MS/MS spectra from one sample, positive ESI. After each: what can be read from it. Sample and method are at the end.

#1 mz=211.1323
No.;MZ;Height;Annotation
1;55.0544;155;C4H7+
2;57.0700;495;C4H9+
3;67.0542;179;C5H7+
4;79.0540;193;C6H7+
5;81.0333;1000;C5H5O+
6;81.0697;256;C6H9+
7;83.0489;291;C5H7O+
8;83.0853;467;C6H11+
9;91.0540;222;C7H7+
10;93.0696;149;C7H9+
11;95.0489;394;C6H7O+
12;95.0853;136;C7H11+
13;97.1010;117;C7H13+
14;105.0696;196;C8H9+
15;107.0853;119;C8H11+
16;111.0801;194;C7H11O+
17;119.0852;190;C9H11+ (loss of C3H8O3)
18;131.0853;141;C10H11+ (loss of C2H8O3)
19;133.1009;273;C10H13+ (loss of C2H6O3)
20;147.1164;266;C11H15+ (loss of CH2O2 + H2O)
21;149.0957;119;C10H13O+ (loss of C2H6O2)
22;154.0494;425;
23;155.0530;182;
24;157.1008;270;C12H13+ (loss of 3 H2O)
25;170.0808;294;
26;175.1112;332;C12H15O+ (loss of 2 H2O)
27;193.1219;803;C12H17O2+ (loss of H2O)
28;211.1321;398;precursor
ID: The ion is C12H19O3+. Estimated probability 1.00. RT = 333 s

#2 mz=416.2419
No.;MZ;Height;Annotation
1;74.0599;352;C3H8NO+
2;81.0697;253;C6H9+
3;84.0442;369;C4H6NO+
4;102.0547;637;C4H8NO2+
5;105.0696;264;C8H9+
6;119.0853;951;C9H11+
7;120.0652;732;C4H10NO3+
8;135.0437;517;C8H7O2+
9;148.0753;347;C9H10NO+
10;152.0338;602;C7H6NO3+
11;157.1008;234;C12H13+
12;159.1165;347;C12H15+
13;161.1320;297;C12H17+
14;170.0443;241;C7H8NO4+
15;173.1320;439;C13H17+
16;188.0549;1000;C7H10NO5+
17;197.1320;254;C15H17+
18;210.1120;412;C11H16NO3+
19;213.1633;426;C16H21+
20;227.1789;248;C17H23+
21;229.1945;445;C17H25+
22;251.1789;374;C19H23+
23;253.1945;236;C19H25+
24;269.1894;278;C19H25O+
25;271.2050;879;C19H27O+
26;370.2366;394;C23H32NO3+ (loss of CH2O2)
27;398.2300;581;C24H32NO4+ (loss of H2O)
28;416.2415;477;precursor
ID: Likely formula C24H33NO5 ([M+H]+, ion C24H34NO5+). Estimated probability 0.90. RT = 333 s

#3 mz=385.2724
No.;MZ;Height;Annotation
1;81.0696;914;C6H9+
2;83.0489;246;C5H7O+
3;93.0696;685;C7H9+
4;95.0852;974;C7H11+
5;105.0696;390;C8H9+
6;107.0852;1000;C8H11+
7;109.1009;606;C8H13+
8;119.0852;543;C9H11+
9;121.1008;748;
10;123.1165;327;C9H15+
11;133.1008;418;C10H13+
12;135.1164;585;C10H15+
13;145.1007;354;C11H13+
14;147.1164;434;C11H15+
15;149.1320;482;C11H17+
16;151.0749;287;C9H11O2+
17;157.1008;269;C12H13+
18;159.1163;401;C12H15+
19;161.1319;301;C12H17+
20;163.1475;323;C12H19+
21;173.1319;259;C13H17+
22;185.1320;334;C14H17+
23;201.1270;249;C14H17O+
24;213.1269;314;C15H17O+
25;215.1788;389;C16H23+
26;231.1373;375;C15H19O2+
27;367.2616;449;C25H35O2+ (loss of H2O)
28;385.2722;725;precursor
ID: The ion is C25H37O3+. Estimated probability 1.00. RT = 334 s

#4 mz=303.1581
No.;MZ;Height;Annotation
1;67.0542;26;C5H7+
2;81.0697;30;C6H9+
3;93.0696;36;C7H9+
4;105.0696;17;C8H9+
5;107.0853;21;C8H11+
6;109.1009;34;C8H13+
7;113.0594;77;C6H9O2+
8;133.1008;35;C10H13+
9;135.1165;29;C10H15+
10;149.0959;19;C10H13O+
11;153.0179;38;C7H5O4+
12;153.0541;30;C8H9O3+
13;155.0336;40;C7H7O4+
14;163.1112;108;C11H15O+
15;181.0490;234;C9H9O4+
16;189.0906;19;C12H13O2+
17;207.0645;30;C11H11O4+ (loss of C7H12)
18;221.0802;22;C12H13O4+ (loss of C6H10)
19;225.1266;33;C16H17O+ (loss of C2H6O3)
20;234.0880;36;C13H14O4+•
21;247.0958;34;C14H15O4+ (loss of C4H8)
22;248.1035;304;C14H16O4+•
23;249.1076;31;
24;253.1212;19;C17H17O2+ (loss of CH6O2)
25;257.1529;18;C17H21O2+ (loss of CH2O2)
26;259.1689;27;C17H23O2+ (loss of CO2)
27;285.0750;22;
28;303.1581;1000;precursor
ID: The ion is C18H23O4+. Estimated probability 0.98. RT = 335 s

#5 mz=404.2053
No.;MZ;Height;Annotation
1;81.0697;159;C6H9+
2;95.0853;183;C7H11+
3;105.0696;109;C8H9+
4;107.0852;142;C8H11+
5;121.1009;130;
6;126.0546;196;C6H8NO2+
7;144.0651;110;C6H10NO3+
8;152.0338;827;C7H6NO3+
9;152.0701;462;C8H10NO2+
10;161.1320;118;C12H17+
11;163.1476;305;C12H19+
12;170.0807;416;C8H12NO3+
13;173.1320;170;C13H17+
14;178.0494;459;C9H8NO3+
15;189.1270;120;C13H17O+
16;196.0600;795;C9H10NO4+
17;197.1320;126;C15H17+
18;214.0703;182;C9H12NO5+
19;215.1426;149;C15H19O+
20;296.1639;167;C19H22NO2+
21;314.1743;278;C19H24NO3+ (loss of C3H6O3)
22;340.1895;345;C21H26NO3+ (loss of CH2O2 + H2O)
23;342.1691;217;C20H24NO4+ (loss of C2H6O2)
24;358.2001;668;C21H28NO4+ (loss of CH2O2)
25;359.2035;107;
26;376.2108;107;C21H30NO5+ (loss of CO)
27;386.1950;1000;C22H28NO5+ (loss of H2O)
28;387.1979;159;
ID: Likely formula C22H29NO6 ([M+H]+, ion C22H30NO6+). Estimated probability 0.98. RT = 335 s

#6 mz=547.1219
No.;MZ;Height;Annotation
1;175.0748;88;C11H11O2+
2;191.0698;51;C11H11O3+
3;201.0540;103;C12H9O3+
4;203.0697;257;C12H11O3+
5;219.0645;171;C12H11O4+
6;229.0488;61;C13H9O4+
7;230.0563;64;
8;231.0645;451;C13H11O4+
9;232.0681;34;
10;243.0644;420;C14H11O4+
11;244.0684;41;
12;247.0593;235;C13H11O5+
13;255.0642;42;C15H11O4+
14;257.0437;258;C14H9O5+
15;258.0505;69;
16;259.0593;158;C14H11O5+
17;271.0593;90;C15H11O5+
18;272.0671;682;C15H12O5+•
19;273.0747;1000;C15H13O5+
20;274.0781;77;
21;275.0544;89;C14H11O6+
22;283.0590;39;
23;455.1108;49;C27H19O7+ (loss of C2H4O4)
24;457.1273;58;C27H21O7+ (loss of C2H2O4)
25;485.1216;65;C28H21O8+ (loss of CH2O3)
26;511.1008;52;C29H19O9+ (loss of 2 H2O)
27;529.1116;233;C29H21O10+ (loss of H2O)
28;530.1146;45;
ID: Likely formula C29H22O11 ([M+H]+, ion C29H23O11+). Estimated probability 0.91. RT = 336 s

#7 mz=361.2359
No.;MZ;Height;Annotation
1;67.0542;279;C5H7+
2;69.0698;189;C5H9+
3;81.0697;353;C6H9+
4;95.0489;629;C6H7O+
5;95.0853;302;C7H11+
6;105.0696;198;C8H9+
7;107.0852;279;C8H11+
8;109.1009;1000;C8H13+
9;119.0852;274;C9H11+
10;121.1008;172;
11;123.0436;655;C7H7O2+
12;133.1008;305;C10H13+
13;145.1007;361;C11H13+
14;147.1164;380;C11H15+
15;155.0698;419;C8H11O3+
16;157.1006;179;C12H13+
17;159.1163;225;C12H15+
18;175.1113;173;C12H15O+
19;187.1476;397;C14H19+
20;189.1633;428;C14H21+
21;199.1477;166;C15H19+
22;235.1313;260;C14H19O3+
23;255.1371;165;
24;293.1886;214;C21H25O+ (loss of CH8O3)
25;311.1997;226;C21H27O2+ (loss of CH6O2)
26;343.1887;207;
27;343.2258;487;C22H31O3+ (loss of H2O)
28;361.2365;440;precursor
ID: The ion is C22H33O4+. Estimated probability 1.00. RT = 336 s

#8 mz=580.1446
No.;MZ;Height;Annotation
1;231.0649;98;C13H11O4+
2;233.0438;65;C12H9O5+
3;243.0647;135;C14H11O4+
4;259.0594;384;C14H11O5+
5;287.0543;578;C15H11O6+
6;288.0599;96;
7;289.0695;75;C15H13O6+
8;297.0749;71;C17H13O5+
9;443.1111;100;C26H19O7+
10;445.1266;75;C26H21O7+
11;453.0957;105;C27H17O7+
12;455.1116;81;C27H19O7+
13;471.1064;308;C27H19O8+
14;473.1226;63;C27H21O8+
15;474.0615;74;
16;481.0905;152;C28H17O8+ (loss of CH9NO4)
17;483.1068;91;C28H19O8+ (loss of CH7NO4)
18;499.1007;342;C28H19O9+ (loss of CH7NO3)
19;501.1178;193;C28H21O9+ (loss of CH5NO3)
20;509.0851;164;C29H17O9+ (loss of H9NO3)
21;516.1082;90;
22;517.1120;128;C28H21O10+ (loss of CH5NO2)
23;527.0958;1000;C29H19O10+ (loss of 2 H2O + NH3)
24;528.0995;176;
25;544.1055;106;
26;545.1066;739;C29H21O11+ (loss of H2O + NH3)
27;546.1097;128;
28;562.1104;94;
ID: Likely formula C29H22O12 ([M+NH4]+, ion C29H26NO12+). Estimated probability 0.99. RT = 337 s

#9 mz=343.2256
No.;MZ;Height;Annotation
1;67.0542;144;C5H7+
2;81.0697;72;C6H9+
3;95.0489;209;C6H7O+
4;95.0853;49;C7H11+
5;105.0697;50;C8H9+
6;107.0853;98;C8H11+
7;109.1009;1000;C8H13+
8;110.1042;51;
9;119.0852;74;C9H11+
10;123.0437;214;C7H7O2+
11;125.0594;61;C7H9O2+
12;133.1008;85;C10H13+
13;145.1008;106;C11H13+
14;147.1164;128;C11H15+
15;155.0699;159;C8H11O3+
16;187.1476;123;C14H19+
17;189.1633;141;C14H21+
18;199.1478;54;C15H19+
19;227.1424;49;C16H19O+
20;235.1317;80;C14H19O3+
21;255.1374;52;C17H19O2+ (loss of C5H12O)
22;261.1477;97;C16H21O3+ (loss of C6H10)
23;283.2049;53;C20H27O+ (loss of C2H4O2)
24;287.1632;71;C18H23O3+ (loss of C4H8)
25;293.1890;93;C21H25O+ (loss of CH6O2)
26;311.1996;94;C21H27O2+ (loss of CH4O)
27;325.2149;83;C22H29O2+ (loss of H2O)
28;343.2271;327;precursor
ID: The ion is C22H31O3+. Estimated probability 1.00. RT = 338 s

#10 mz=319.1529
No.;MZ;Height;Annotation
1;60.0445;44;
2;61.0479;10;
3;67.0541;10;
4;79.0540;20;C6H7+
5;81.0696;10;
6;95.0488;12;C6H7O+
7;133.1006;10;
8;135.1163;12;C10H15+
9;153.0178;19;C7H5O4+
10;171.0281;20;C7H7O5+
11;177.0905;13;C11H13O2+
12;178.0983;10;
13;179.0333;94;C9H7O4+
14;197.0439;105;C9H9O5+
15;201.1267;13;C14H17O+
16;219.0648;15;C12H11O4+
17;229.0853;11;C14H13O3+ (loss of C4H10O2)
18;229.1580;20;C16H21O+ (loss of C2H2O4)
19;245.0800;30;C14H13O4+ (loss of C4H10O)
20;246.0878;143;C14H14O4+•
21;247.0924;15;
22;257.1528;91;C17H21O2+ (loss of CH2O3)
23;264.0982;14;
24;272.0792;10;
25;283.1316;12;C18H19O3+ (loss of 2 H2O)
26;301.1423;277;C18H21O4+ (loss of H2O)
27;302.1454;33;
28;319.1528;1000;precursor
ID: Likely formula C18H22O5 ([M+H]+, ion C18H23O5+). Estimated probability 0.94. RT = 339 s

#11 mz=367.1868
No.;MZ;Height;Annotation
1;163.0362;194;C7H8NaO3+
2;198.1127;8;
3;199.1150;8;
4;227.1401;254;C14H20NaO+
5;228.1436;19;
6;268.1653;7;
7;325.1408;16;C18H22NaO4+ (loss of C3H6)
8;326.1447;6;
9;367.1868;1000;precursor
ID: Likely formula C21H28O4 ([M+Na]+, ion C21H28NaO4+). Estimated probability 0.90. RT = 341 s.
Candidates for C21H28O4 [M+Na]+, with the chance of each: CC1CC(=O)C2=C(O1)OC1(C)CCC3C(C)(C)C=CC(=O)C3(C)C1C2 0.16; CC1CC2=C(CC3C(C)(CCC4C(C)(C)C=CC(=O)C43C)O2)C(=O)O1 0.09; CC(C=O)=CCCC(C)C1=CCC2(C)OC3=C(CC12)C(=O)CCC3O 0.05; none of these 0.70

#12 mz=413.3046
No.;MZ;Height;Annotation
1;67.0542;128;C5H7+
2;71.0490;74;C4H7O+
3;85.0646;544;C5H9O+
4;95.0853;69;C7H11+
5;107.0852;63;C8H11+
6;109.1009;55;C8H13+
7;113.0594;315;C6H9O2+
8;119.0852;72;C9H11+
9;121.1009;73;
10;143.0852;122;C11H11+
11;145.1008;86;C11H13+
12;147.1164;75;C11H15+
13;157.1008;82;C12H13+
14;159.1164;110;C12H15+
15;161.1321;55;C12H17+
16;171.1164;78;C13H15+
17;173.1321;65;C13H17+
18;207.1373;58;C13H19O2+
19;214.1068;68;
20;253.1944;1000;C19H25+
21;254.1979;132;
22;271.2050;655;C19H27O+
23;272.2084;82;
24;281.2253;85;C21H29+
25;283.2411;102;C21H31+
26;377.2828;83;C27H37O+ (loss of 2 H2O)
27;395.2932;171;C27H39O2+ (loss of H2O)
28;413.3039;431;precursor
ID: The ion is C27H41O3+. Likely class: Steroids and steroid derivatives. Estimated probability 0.99. RT = 341 s

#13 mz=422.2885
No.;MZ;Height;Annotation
1;81.0697;298;C6H9+
2;83.0854;117;C6H11+
3;93.0696;120;C7H9+
4;95.0489;184;C6H7O+
5;95.0852;252;C7H11+
6;107.0854;209;C8H11+
7;109.1010;244;C8H13+
8;119.0853;173;C9H11+
9;121.1008;153;
10;123.0438;340;C7H7O2+
11;123.1164;122;C9H15+
12;133.1008;143;C10H13+
13;155.0699;130;C8H11O3+
14;173.0959;158;C12H13O+
15;205.1585;131;C14H21O+
16;223.1686;159;C14H23O2+
17;265.1588;134;
18;267.1736;135;
19;309.1845;187;C21H25O2+
20;327.1949;177;C21H27O3+ (loss of C3H13NO2)
21;345.2053;116;C21H29O4+ (loss of C3H11NO)
22;359.2210;262;C22H31O4+ (loss of C2H9NO)
23;371.2216;122;
24;377.2314;1000;C22H33O5+ (loss of C2H7N)
25;378.2344;145;
26;404.1100;122;
27;405.2834;115;
28;422.2857;357;precursor
ID: Likely formula C24H36O5 ([M+NH4]+, ion C24H40NO5+). Estimated probability 0.97. RT = 342 s

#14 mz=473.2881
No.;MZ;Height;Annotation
1;69.0698;178;C5H9+
2;81.0697;190;C6H9+
3;83.0853;109;C6H11+
4;93.0697;154;C7H9+
5;95.0489;105;C6H7O+
6;95.0854;238;C7H11+
7;97.0646;121;C6H9O+
8;107.0853;667;C8H11+
9;109.1009;193;C8H13+
10;119.0854;146;C9H11+
11;121.1009;311;
12;123.1166;147;C9H15+
13;133.1010;161;C10H13+
14;135.0801;140;C9H11O+
15;135.1166;126;C10H15+
16;145.1009;151;C11H13+
17;147.1164;151;C11H15+
18;159.1165;149;C12H15+
19;161.1322;210;C12H17+
20;163.0750;277;C10H11O2+
21;177.1635;288;C13H21+
22;179.1424;169;C12H19O+
23;189.0906;302;C12H13O2+
24;323.1633;110;
25;341.1736;205;C21H25O4+
26;437.2687;163;C28H37O4+ (loss of 2 H2O)
27;455.2764;480;C28H39O5+ (loss of H2O)
28;473.2883;1000;precursor
ID: The ion is C28H41O6+. Estimated probability 1.00. RT = 342 s

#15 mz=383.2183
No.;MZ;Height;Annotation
1;95.0854;15;
2;109.1010;13;
3;177.0518;348;C8H10NaO3+
4;178.0552;18;
5;218.0783;12;
6;229.1557;561;C14H22NaO+
7;230.1590;52;
8;246.1119;12;
9;341.1348;74;
10;342.1379;37;
11;365.2463;12;
12;383.2183;1000;precursor
ID: Likely formula C22H32O4 ([M+Na]+, ion C22H32NaO4+). Estimated probability 0.96. RT = 343 s

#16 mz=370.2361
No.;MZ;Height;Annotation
1;81.0697;33;
2;84.0442;177;C4H6NO+
3;98.0234;35;
4;105.0696;297;C8H9+
5;109.0645;89;C7H9O+
6;112.0389;33;
7;135.0437;188;C8H7O2+
8;138.0546;83;C7H8NO2+
9;149.0957;36;
10;156.0650;60;C7H10NO3+
11;159.1164;59;C12H15+
12;161.1320;348;C12H17+
13;164.1065;45;C10H14NO+
14;166.0858;244;C9H12NO2+
15;173.1320;121;C13H17+
16;175.0749;33;
17;187.1476;148;C14H19+
18;192.1014;142;C11H14NO2+
19;201.1632;83;C15H21+
20;202.0858;37;
21;210.1119;1000;C11H16NO3+
22;211.1152;68;
23;225.1631;52;C17H21+
24;227.1788;261;C17H23+
25;229.1556;86;
26;246.1117;45;C14H16NO3+
27;326.2102;100;C21H28NO2+ (loss of C2H4O)
28;370.2374;835;precursor
ID: The ion is C23H32NO3+. Estimated probability 0.93. RT = 343 s

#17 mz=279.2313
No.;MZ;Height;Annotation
1;67.0542;569;C5H7+
2;69.0698;131;C5H9+
3;71.0854;286;C5H11+
4;81.0697;902;C6H9+
5;83.0853;106;C6H11+
6;85.1009;278;C6H13+
7;91.0540;95;C7H7+
8;93.0697;137;C7H9+
9;95.0853;814;C7H11+
10;99.0802;328;C6H11O+
11;107.0853;135;C8H11+
12;109.1009;372;C8H13+
13;113.0958;358;C7H13O+
14;121.1009;145;
15;123.1165;217;C9H15+
16;133.1009;170;C10H13+
17;135.1165;125;C10H15+
18;137.1322;180;C10H17+
19;147.1164;192;C11H15+
20;149.1321;123;C11H17+
21;165.1270;100;C11H17O+
22;173.1321;93;
23;217.0853;93;
24;219.0649;167;
25;243.2100;92;C18H27+ (loss of 2 H2O)
26;261.0752;91;
27;261.2207;134;C18H29O+ (loss of H2O)
28;279.2311;1000;precursor
ID: The ion is C18H31O2+. Estimated probability 1.00. RT = 346 s

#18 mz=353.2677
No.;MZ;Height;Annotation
1;67.0542;384;C5H7+
2;79.0540;113;C6H7+
3;81.0697;586;C6H9+
4;93.0697;269;C7H9+
5;95.0853;564;C7H11+
6;105.0696;102;C8H9+
7;107.0853;281;C8H11+
8;109.1009;385;C8H13+
9;119.0853;141;C9H11+
10;121.1009;312;
11;123.1165;252;C9H15+
12;131.0852;142;C10H11+
13;133.1009;142;C10H13+
14;135.1165;313;C10H15+
15;137.1321;88;C10H17+
16;145.1008;134;C11H13+
17;147.1164;136;C11H15+
18;149.1321;269;C11H17+
19;159.1164;177;C12H15+
20;161.1321;151;C12H17+
21;163.1476;170;C12H19+
22;173.1320;212;C13H17+
23;187.1476;128;C14H19+
24;243.2101;301;C18H27+
25;261.2206;1000;C18H29O+ (loss of C3H8O3)
26;262.2237;126;
27;335.2588;175;
28;353.2719;272;precursor
ID: The ion is C21H37O4+. Estimated probability 1.00. RT = 346 s

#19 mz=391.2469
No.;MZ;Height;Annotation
1;81.0697;595;C6H9+
2;93.0697;174;C7H9+
3;95.0489;293;C6H7O+
4;95.0853;625;C7H11+
5;107.0853;430;C8H11+
6;109.1010;491;C8H13+
7;119.0853;198;C9H11+
8;121.1009;505;
9;123.0437;778;C7H7O2+
10;133.1009;181;C10H13+
11;135.1165;419;C10H15+
12;141.0544;277;C7H9O3+
13;149.0230;389;C8H5O3+
14;149.1321;147;C11H17+
15;185.0959;199;C13H13O+
16;191.1790;427;C14H23+
17;203.1063;167;C13H15O2+
18;211.1113;187;C15H15O+
19;221.1158;156;C13H17O3+
20;225.1270;224;
21;239.1424;154;
22;251.2000;602;C16H27O2+
23;263.2001;159;C17H27O2+
24;295.2046;227;C21H27O+ (loss of C2H8O4)
25;313.2153;265;C21H29O2+ (loss of C2H6O3)
26;355.2257;197;C23H31O3+ (loss of 2 H2O)
27;373.2363;472;C23H33O4+ (loss of H2O)
28;391.2469;1000;precursor
ID: The ion is C23H35O5+. Estimated probability 1.00. RT = 347 s

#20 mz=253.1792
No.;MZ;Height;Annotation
1;69.0698;202;C5H9+
2;81.0697;111;C6H9+
3;83.0853;79;C6H11+
4;93.0697;115;C7H9+
5;95.0489;141;C6H7O+
6;95.0853;321;C7H11+
7;107.0853;287;C8H11+
8;109.1009;122;C8H13+
9;111.0802;202;C7H11O+
10;111.1166;245;C8H15+
11;119.0852;117;C9H11+
12;121.1009;165;
13;123.0801;94;C8H11O+
14;133.1009;137;C10H13+
15;135.1165;352;C10H15+
16;139.0751;344;C8H11O2+
17;139.1114;103;C9H15O+
18;151.0750;135;C9H11O2+
19;157.0856;675;C8H13O3+ (loss of C7H12)
20;169.0856;575;C9H13O3+ (loss of C6H12)
21;175.1477;364;C13H19+ (loss of C2H6O3)
22;179.1061;88;C11H15O2+ (loss of C4H10O)
23;189.1632;126;C14H21+ (loss of CH2O2 + H2O)
24;207.1739;118;C14H23O+ (loss of CH2O2)
25;212.1274;113;
26;217.1581;155;C15H21O+ (loss of 2 H2O)
27;235.1687;447;C15H23O2+ (loss of H2O)
28;253.1784;1000;precursor
ID: Likely formula C15H24O3 ([M+H]+, ion C15H25O3+). Estimated probability 0.93. RT = 348 s

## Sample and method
Organism or sample type: Alternaria
Mass spectrometer: Q Exactive
Sample: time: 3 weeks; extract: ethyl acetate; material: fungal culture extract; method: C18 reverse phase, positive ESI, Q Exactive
Data set: Chemical and Genetic Fungal Diversity
Repository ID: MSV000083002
